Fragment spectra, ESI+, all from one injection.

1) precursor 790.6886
493.4247 100 C31H57O4+
519.4402 39 C33H59O4+
491.4092 35 C31H55O4+
573.4878 33 C37H65O4+
601.5190 28 C39H69O4+ (loss of C10H23NO2)
547.4719 27 C35H63O4+
545.4563 25 C35H61O4+
95.0852 21 C7H11+
109.1010 15 C8H13+
263.2368 13 C18H31O+
121.1010 11 C9H13+
135.1168 10 C10H15+
123.1167 9 C9H15+
155.1429 7 C10H19O+
97.1008 6 C7H13+
137.1324 6 C10H17+
237.2213 6 C16H29O+
265.2524 6 C18H33O+
Interpretation: triacylglycerol; TG 46:3; C49H88O6; [M+NH4]+. Only the total of carbons and double bonds is known. RT 25.8 min.

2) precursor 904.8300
605.5480 100 C39H73O4+
603.5340 57 C39H71O4+
604.5369 12
265.2522 10 C18H33O+
631.5646 7 C41H75O4+
607.5618 6 C39H75O4+
577.5182 5 C37H69O4+
95.0852 4 C7H11+
109.1009 3
135.1168 3
121.1010 2
339.2882 2
97.1009 2
606.5502 2
247.2420 2
267.2686 2
123.1167 2
Interpretation: Level 3: TG 54:2 | C57H106O6 | [M+NH4]+. Only the total of carbons and double bonds is known. RT 29.1 min.

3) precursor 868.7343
571.4715 100 C37H63O4+
573.4877 95 C37H65O4+
597.4877 85 C39H65O4+
572.4753 53
574.4907 51
598.4904 45
121.1010 41 C9H13+
95.0852 39 C7H11+
135.1168 37 C10H15+
261.2209 32 C18H29O+
109.1010 29 C8H13+
237.2211 24 C16H29O+
263.2368 24 C18H31O+
123.1167 23 C9H15+
93.0695 21 C7H9+
149.1323 21 C11H17+
107.0853 19 C8H11+
133.1011 14 C10H13+
Interpretation: triacylglycerol; TG 52:6; C55H94O6; [M+NH4]+. Sum composition; the individual chains are not resolved. RT 26.1 min.

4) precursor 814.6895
493.4247 100 C31H57O4+
184.0732 92
95.0852 72 C7H11+
121.1010 65 C9H13+
517.4246 58 C33H57O4+
109.1010 52 C8H13+
547.4718 45 C35H63O4+
601.5189 43 C39H69O4+
135.1168 42 C10H15+
515.4088 42 C33H55O4+
575.5029 36 C37H67O4+
521.4556 36 C33H61O4+
573.4879 35 C37H65O4+
123.1167 34 C9H15+
519.4404 31 C33H59O4+
93.0695 30 C7H9+
119.0853 30 C9H11+
543.4411 30 C35H59O4+
Interpretation: [M+NH4]+ of TG 48:5, C51H88O6 (rule-based lipid annotation). RT 25.7 min.

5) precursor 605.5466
605.5493 100 C39H73O4+ precursor
95.0852 58 C7H11+
109.1010 44 C8H13+
97.1008 33 C7H13+
135.1167 26 C10H15+
121.1010 25 C9H13+
265.2523 23 C18H33O+
123.1167 21 C9H15+
111.1166 18 C8H15+
149.1323 14 C11H17+
247.2419 12 C18H31+
137.1324 10 C10H17+
267.2681 9 C18H35O+
107.0853 8 C8H11+
151.1480 7 C11H19+
93.0695 7 C7H9+
165.1635 6 C12H21+
163.1480 5 C12H19+
Interpretation: Composition C39H73O4+; not identified further. Confidence 0.96. RT 28.3 min.

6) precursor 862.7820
563.5021 100 C36H67O4+
589.5178 95 C38H69O4+
565.5182 63 C36H69O4+
575.5027 56 C37H67O4+
577.5185 46 C37H69O4+
603.5342 30 C39H71O4+
95.0851 26 C7H11+
109.1008 19 C8H13+
265.2521 16 C18H33O+
123.1166 13 C9H15+
135.1167 12 C10H15+
121.1008 11 C9H13+
97.1007 11 C7H13+
239.2365 9 C16H31O+
263.2363 9 C18H31O+
561.4883 9 C36H65O4+
591.5334 8 C38H71O4+
137.1323 8 C10H17+
Interpretation: triacylglycerol; TG 51:2; C54H100O6; [M+NH4]+. RT 27.8 min.

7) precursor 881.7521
881.7538 100 C55H102NaO6+ precursor
577.5181 16
599.5001 16
625.5151 11 C39H70NaO4+
603.5338 10
600.5043 2
578.5223 2
265.2523 2 C18H33O+
624.5032 2
597.4839 1 C37H66NaO4+
598.4871 1
602.5204 1
576.5067 1
575.5035 1 C37H67O4+
95.0851 1 C7H11+
601.5147 1
109.1009 1 C8H13+
604.5350 1
Interpretation: C55H102NaO6+; most likely C55H102O6 as [M+Na]+. No structure assigned. Confidence 0.96. RT 30.0 min.

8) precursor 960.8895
661.6120 100 C43H81O4+
662.6155 47
577.5189 43 C37H69O4+
687.6282 35 C45H83O4+
603.5349 26 C39H71O4+
605.5496 23 C39H73O4+
659.5969 21 C43H79O4+
265.2523 21 C18H33O+
95.0852 20 C7H11+
688.6314 17
109.1010 16 C8H13+
578.5222 15
97.1008 13 C7H13+
604.5380 10
135.1167 10 C10H15+
123.1167 9 C9H15+
121.1010 9 C9H13+
349.3459 9 C24H45O+
Interpretation: [M+NH4]+ of TG 58:2, C61H114O6 (rule-based lipid annotation). RT 29.1 min.

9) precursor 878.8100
579.5303 100 C37H71O4+
605.5471 93 C39H73O4+
577.5184 80 C37H69O4+
578.5220 39
604.5367 21
95.0851 18 C7H11+
265.2522 17 C18H33O+
109.1009 14 C8H13+
239.2366 9 C16H31O+
97.1008 9 C7H13+
123.1166 8 C9H15+
135.1166 7 C10H15+
121.1010 7 C9H13+
266.2550 7
111.1166 6 C8H15+
603.5351 6
247.2413 5 C18H31+
149.1320 5 C11H17+
Interpretation: Level 3: TG 52:1 | C55H104O6 | [M+NH4]+. Only the total of carbons and double bonds is known. RT 28.9 min.

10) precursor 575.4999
575.5032 100 C37H67O4+ precursor
95.0852 72 C7H11+
109.1010 47 C8H13+
123.1167 31 C9H15+
263.2368 25 C18H31O+
121.1011 22 C9H13+
135.1168 21 C10H15+
97.1008 19 C7H13+
137.1324 17 C10H17+
93.0696 12 C7H9+
149.1323 12 C11H17+
107.0853 12 C8H11+
239.2369 11 C16H31O+
163.1480 9 C12H19+
245.2263 8 C18H29+
161.1324 8 C12H17+
133.1011 8 C10H13+
175.1480 7 C13H19+
Interpretation: C37H67O4+; most likely C37H68O5 as [M+H-H2O]+. No structure assigned. Confidence 0.95. RT 27.5 min.

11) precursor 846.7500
549.4899 100
573.4902 67
601.5122 62
829.7349 59
547.4897 54 C32H67O6+
575.5008 49 C37H67O4+
811.7214 9
603.5390 2
Interpretation: triacylglycerol; TG 50:3; C53H96O6; [M+NH4]+. Sum composition; the individual chains are not resolved. RT 27.0 min.

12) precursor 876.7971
577.5183 100 C37H69O4+
603.5339 55 C39H71O4+
265.2522 16 C18H33O+
95.0851 10 C7H11+
109.1009 8 C8H13+
121.1009 6 C9H13+
135.1166 5 C10H15+
239.2366 5 C16H31O+
579.5297 5
247.2419 5 C18H31+
575.5037 5 C37H67O4+
97.1008 5 C7H13+
123.1166 4 C9H15+
339.2888 3
111.1166 3
149.1323 3
313.2735 2
576.5076 2
Interpretation: [M+NH4]+ of TG 52:2, C55H102O6 (rule-based lipid annotation). Sum composition; the individual chains are not resolved. RT 29.5 min.

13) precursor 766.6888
493.4247 100 C31H57O4+
467.4092 98 C29H55O4+
521.4558 94 C33H61O4+
549.4877 82 C35H65O4+
495.4402 51 C31H59O4+
577.5189 40 C37H69O4+ (loss of C10H23NO2)
95.0852 27 C7H11+
109.1010 20 C8H13+
523.4720 17 C33H63O4+
265.2524 14 C18H33O+
183.1742 13 C12H23O+
211.2056 12 C14H27O+
123.1167 11 C9H15+
97.1009 9 C7H13+
135.1167 9 C10H15+
121.1010 9 C9H13+
239.2366 8 C16H31O+
155.1429 8 C10H19O+
Interpretation: triacylglycerol; TG 44:1; C47H88O6; [M+NH4]+. RT 26.3 min.

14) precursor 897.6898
897.6881 100 C57H94NaO6+ precursor
619.4688 26
597.4872 18
617.4526 17
595.4711 9
614.4835 5 C37H67NaO5+•
293.2082 4 C16H30NaO3+
621.4839 3
615.4937 3
613.4802 3
599.5022 3
321.2398 2 C18H34NaO3+
641.5118 2
301.2133 2 C18H30NaO2+
121.1010 2 C9H13+
95.0851 2 C7H11+
294.2122 2
135.1167 2 C10H15+
Interpretation: C57H94NaO6+; most likely C57H94O6 as [M+Na]+. No structure assigned. Confidence 0.94. RT 25.8 min.

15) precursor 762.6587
575.5029 100 C37H67O4+ (loss of C10H21NO2)
489.3932 81 C31H53O4+
465.3932 67 C29H53O4+
467.4092 55 C29H55O4+
95.0852 42 C7H11+
463.3780 41 C29H51O4+
184.0732 41
135.1168 39 C10H15+
446.3666 35
109.1010 27 C8H13+
603.5342 24 C39H71O4+ (loss of C8H17NO2)
491.4090 23 C31H55O4+
573.4883 23 C37H65O4+ (loss of C10H23NO2)
121.1010 20 C9H13+
517.4249 17 C33H57O4+
123.1167 17 C9H15+
432.3504 15
547.4714 15 C35H63O4+
Interpretation: Lipid: TG 44:3 (C47H84O6, [M+NH4]+). RT 25.4 min.

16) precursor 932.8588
633.5807 100 C41H77O4+
605.5496 51 C39H73O4+
631.5656 48 C41H75O4+
603.5347 25 C39H71O4+
265.2523 17 C18H33O+
95.0852 16 C7H11+
659.5972 15 C43H79O4+
577.5187 14 C37H69O4+
109.1009 12 C8H13+
97.1008 9 C7H13+
135.1167 9 C10H15+
121.1010 8 C9H13+
293.2834 7 C20H37O+
123.1167 7 C9H15+
111.1166 6 C8H15+
247.2418 5 C18H31+
149.1323 4 C11H17+
137.1324 4
Interpretation: Level 3: TG 56:2 | C59H110O6 | [M+NH4]+. Sum composition; the individual chains are not resolved. RT 28.7 min.

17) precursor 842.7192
547.4719 100 C35H63O4+
545.4566 82 C35H61O4+
597.4877 66 C39H65O4+
95.0852 31 C7H11+
121.1010 23 C9H13+
109.1011 21 C8H13+
261.2209 20 C18H29O+
135.1168 19 C10H15+
571.4719 18 C37H63O4+
263.2369 16 C18H31O+
93.0696 15 C7H9+
123.1168 14 C9H15+
337.2733 13 C21H37O3+
107.0853 13 C8H11+
599.5040 13 C39H67O4+
211.2058 12 C14H27O+
149.1324 12 C11H17+
163.1481 12 C12H19+
Interpretation: triacylglycerol; TG 50:5; C53H92O6; [M+NH4]+. Sum composition; the individual chains are not resolved. RT 26.1 min.

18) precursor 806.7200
547.4717 100 C35H63O4+
509.4562 94 C32H61O4+
561.4869 89 C36H65O4+
507.4405 75 C32H59O4+
521.4558 58 C33H61O4+
535.4720 56 C34H63O4+
533.4562 44 C34H61O4+
563.5024 41 C36H67O4+
95.0852 37 C7H11+
109.1010 30 C8H13+
589.5184 25 C38H69O4+
575.5033 21 C37H67O4+
123.1167 19 C9H15+
135.1168 17 C10H15+
121.1010 17 C9H13+
97.1008 14 C7H13+
549.4878 13 C35H65O4+
211.2056 12 C14H27O+
Interpretation: Lipid: TG 47:2 (C50H92O6, [M+NH4]+). Only the total of carbons and double bonds is known. RT 26.7 min.

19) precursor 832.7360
535.4719 100 C34H63O4+
573.4873 47 C37H65O4+
561.4866 47 C36H65O4+
547.4717 31 C35H63O4+
587.5031 28 C38H67O4+
95.0851 23 C7H11+
559.4716 18 C36H63O4+
109.1009 17 C8H13+
533.4563 16 C34H61O4+
123.1166 13 C9H15+
263.2363 12 C18H31O+
135.1167 12 C10H15+
121.1009 12 C9H13+
537.4869 11 C34H65O4+
575.5034 11 C37H67O4+
601.5182 9 C39H69O4+
237.2211 8 C16H29O+
97.1008 8 C7H13+
Interpretation: Level 3: TG 49:3 | C52H94O6 | [M+NH4]+. Only the total of carbons and double bonds is known. RT 26.7 min.

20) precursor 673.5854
305.2446 100 C18H34NaO2+
673.5889 65 C45H78NaO2+ precursor
369.3512 34 C27H45+
147.1167 14 C11H15+
161.1322 11 C12H17+
135.1166 8 C10H15+
109.1009 8 C8H13+
149.1320 7 C11H17+
175.1478 7 C13H19+
95.0851 6 C7H11+
123.1165 5 C9H15+
121.1011 5 C9H13+
111.1168 3
257.2263 3
215.1788 3
243.2105 3
259.2424 3
189.1636 3
Interpretation: C45H78NaO2+; most likely C45H78O2 as [M+Na]+. No structure assigned. Confidence 0.97. RT 28.7 min.

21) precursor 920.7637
623.5026 100 C41H67O4+
625.5188 56 C41H69O4+
597.4879 50 C39H65O4+
95.0852 47 C7H11+
599.5032 43 C39H67O4+
121.1010 38 C9H13+
109.1010 31 C8H13+
93.0695 31 C7H9+
135.1168 29 C10H15+
107.0853 26 C8H11+
133.1011 26 C10H13+
263.2367 24 C18H31O+
161.1323 23 C12H17+
119.0854 22 C9H11+
91.0539 21 C7H7+
123.1167 21 C9H15+
105.0696 19 C8H9+
147.1167 19 C11H15+
Interpretation: Level 3: TG 56:8 | C59H98O6 | [M+NH4]+. RT 26.3 min.

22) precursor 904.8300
605.5476 100 C39H73O4+
603.5340 55 C39H71O4+
604.5370 18
265.2523 16 C18H33O+
95.0852 12 C7H11+
109.1010 8 C8H13+
121.1010 7 C9H13+
135.1167 7 C10H15+
607.5600 6
97.1009 6 C7H13+
631.5648 6 C41H75O4+
577.5180 6 C37H69O4+
247.2419 5 C18H31+
123.1167 5 C9H15+
149.1323 4 C11H17+
602.5212 4
111.1166 4
339.2893 3
Interpretation: Lipid: TG 54:2 (C57H106O6, [M+NH4]+). Sum composition; the individual chains are not resolved. RT 29.6 min.

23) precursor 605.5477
605.5493 100 C39H73O4+ precursor
95.0851 51 C7H11+
109.1009 36 C8H13+
97.1008 28 C7H13+
135.1167 23 C10H15+
121.1010 21 C9H13+
265.2523 20 C18H33O+
123.1167 18 C9H15+
111.1165 16 C8H15+
149.1322 11 C11H17+
247.2419 10 C18H31+
137.1324 9 C10H17+
267.2681 9 C18H35O+
93.0695 6 C7H9+
107.0852 6 C8H11+
151.1479 6 C11H19+
165.1636 5 C12H21+
163.1478 5 C12H19+
Interpretation: Composition C39H73O4+; not identified further. Class: Glycerolipids. Confidence 0.96. RT 28.8 min.

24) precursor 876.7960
577.5184 100 C37H69O4+
603.5339 59 C39H71O4+
265.2523 14 C18H33O+
95.0852 11 C7H11+
109.1010 8 C8H13+
135.1167 6 C10H15+
121.1010 6 C9H13+
579.5290 6
575.5035 5 C37H67O4+
239.2367 5 C16H31O+
97.1008 5 C7H13+
247.2420 5 C18H31+
123.1167 5 C9H15+
576.5081 4
339.2890 3
149.1322 3
578.5242 3
111.1165 3
Interpretation: [M+NH4]+ of TG 52:2, C55H102O6 (rule-based lipid annotation). Only the total of carbons and double bonds is known. RT 28.7 min.

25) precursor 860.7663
563.5022 100 C36H67O4+
561.4868 61 C36H65O4+
587.5029 53 C38H67O4+
601.5187 47 C39H69O4+
575.5026 43 C37H67O4+
95.0851 24 C7H11+
109.1009 19 C8H13+
263.2365 14 C18H31O+
121.1009 13 C9H13+
135.1167 13 C10H15+
123.1166 12 C9H15+
573.4868 12 C37H65O4+
265.2522 12 C18H33O+
589.5177 10 C38H69O4+
603.5331 10 C39H71O4+
339.2891 10 C21H39O3+
565.5184 10 C36H69O4+
149.1321 8 C11H17+
Interpretation: triacylglycerol; TG 51:3; C54H98O6; [M+NH4]+. Only the total of carbons and double bonds is known. RT 27.3 min.

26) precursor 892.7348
597.4874 100 C39H65O4+
595.4711 53 C39H63O4+
95.0851 49 C7H11+
121.1009 46 C9H13+
599.5030 44 C39H67O4+
135.1167 36 C10H15+
161.1322 32 C12H17+
93.0695 32 C7H9+
107.0852 32 C8H11+
119.0853 31 C9H11+
571.4708 31 C37H63O4+
109.1009 31 C8H13+
133.1010 30 C10H13+
337.2733 28 C21H37O3+
91.0538 25 C7H7+
147.1167 24 C11H15+
573.4878 23 C37H65O4+
105.0695 22 C8H9+
Interpretation: Lipid: TG 54:8 (C57H94O6, [M+NH4]+). Only the total of carbons and double bonds is known. RT 25.9 min.

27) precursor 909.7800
909.7872 100 C57H106NaO6+ precursor
605.5493 16
627.5319 16
625.5163 13 C39H70NaO4+
603.5347 11 C39H71O4+
606.5524 3
265.2521 2 C18H33O+
628.5361 2
626.5201 2
604.5376 2
95.0852 1 C7H11+
607.5624 1
629.5475 1
109.1010 1 C8H13+
653.5500 1 C41H74NaO4+
631.5623 1
135.1167 1 C10H15+
247.2417 1 C18H31+
Interpretation: C57H106NaO6+; most likely C57H106O6 as [M+Na]+. No structure assigned. Confidence 0.95. RT 28.4 min.

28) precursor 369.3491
369.3508 100 C27H45+ precursor
161.1322 21 C12H17+
147.1166 20 C11H15+
135.1167 15 C10H15+
109.1009 10 C8H13+
175.1478 10 C13H19+ (loss of C14H26)
149.1322 9 C11H17+
243.2104 8 C18H27+ (loss of C9H18)
95.0851 8 C7H11+
259.2415 8 C19H31+ (loss of C8H14)
215.1791 7 C16H23+ (loss of C11H22)
257.2260 6 C19H29+ (loss of C8H16)
189.1635 6 C14H21+ (loss of C13H24)
233.2261 6 C17H29+ (loss of C10H16)
123.1166 6 C9H15+
287.2727 6 C21H35+ (loss of C6H10)
203.1792 6 C15H23+ (loss of C12H22)
163.1478 5 C12H19+
Interpretation: Composition C27H45+; not identified further. Class: Steroids and steroid derivatives. Confidence 1.00. RT 28.4 min.

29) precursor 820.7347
523.4714 100 C33H63O4+
547.4716 95 C35H63O4+
575.5024 80 C37H67O4+
521.4554 23 C33H61O4+
95.0851 21 C7H11+
549.4870 17 C35H65O4+
109.1009 16 C8H13+
211.2055 12 C14H27O+
123.1167 12 C9H15+
263.2365 11 C18H31O+
239.2368 10 C16H31O+
577.5183 8 C37H69O4+
97.1008 7 C7H13+
137.1325 7 C10H17+
313.2722 6 C19H37O3+
135.1168 5 C10H15+
603.5359 5 C39H71O4+
121.1010 5 C9H13+
Interpretation: Level 3: TG 48:2 | C51H94O6 | [M+NH4]+. Only the total of carbons and double bonds is known. RT 27.1 min.

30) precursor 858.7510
561.4871 100 C36H65O4+
563.5027 71 C36H67O4+
599.5034 60 C39H67O4+
559.4721 41 C36H63O4+
601.5190 36 C39H69O4+
95.0852 34 C7H11+
585.4875 29 C38H65O4+
573.4877 28 C37H65O4+
109.1010 25 C8H13+
121.1010 24 C9H13+
135.1168 20 C10H15+
123.1168 18 C9H15+
263.2368 17 C18H31O+
339.2891 15 C21H39O3+
261.2211 15 C18H29O+
337.2736 14 C21H37O3+
149.1324 14 C11H17+
265.2524 13 C18H33O+
Interpretation: [M+NH4]+ of TG 51:4, C54H96O6 (rule-based lipid annotation). Sum composition; the individual chains are not resolved. RT 26.9 min.

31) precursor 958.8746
659.5971 100 C43H79O4+
661.6121 84 C43H81O4+
601.5185 62 C39H69O4+
95.0852 31 C7H11+
603.5344 27 C39H71O4+
109.1009 22 C8H13+
265.2523 19 C18H33O+
685.6130 15 C45H81O4+
121.1009 15 C9H13+
123.1166 15 C9H15+
657.5820 15 C43H77O4+
135.1167 14 C10H15+
263.2368 13 C18H31O+
575.5027 13 C37H67O4+
97.1008 13 C7H13+
149.1322 9 C11H17+
631.5644 8 C41H75O4+
111.1166 7 C8H15+
Interpretation: Level 3: TG 58:3 | C61H112O6 | [M+NH4]+. Only the total of carbons and double bonds is known. RT 28.8 min.

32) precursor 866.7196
573.4873 100 C37H65O4+
569.4554 97 C37H61O4+
571.4710 93 C37H63O4+
121.1010 86 C9H13+
95.0851 85 C7H11+
545.4559 69 C35H61O4+
599.5029 66 C39H67O4+
135.1167 64 C10H15+
109.1009 62 C8H13+
161.1322 55 C12H17+
93.0695 51 C7H9+
133.1010 50 C10H13+
119.0853 49 C9H11+
595.4720 48 C39H63O4+
91.0538 44 C7H7+
107.0852 42 C8H11+
337.2730 41 C21H37O3+
123.1166 39 C9H15+
Interpretation: Level 3: TG 52:7 | C55H92O6 | [M+NH4]+. Sum composition; the individual chains are not resolved. RT 25.9 min.

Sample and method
Organism: Homo sapiens
MS platform: LTQ Velos ETD
Clinical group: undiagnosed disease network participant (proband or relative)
Method: LC-MS/MS lipidomics positive mode
Material: blood plasma
Title: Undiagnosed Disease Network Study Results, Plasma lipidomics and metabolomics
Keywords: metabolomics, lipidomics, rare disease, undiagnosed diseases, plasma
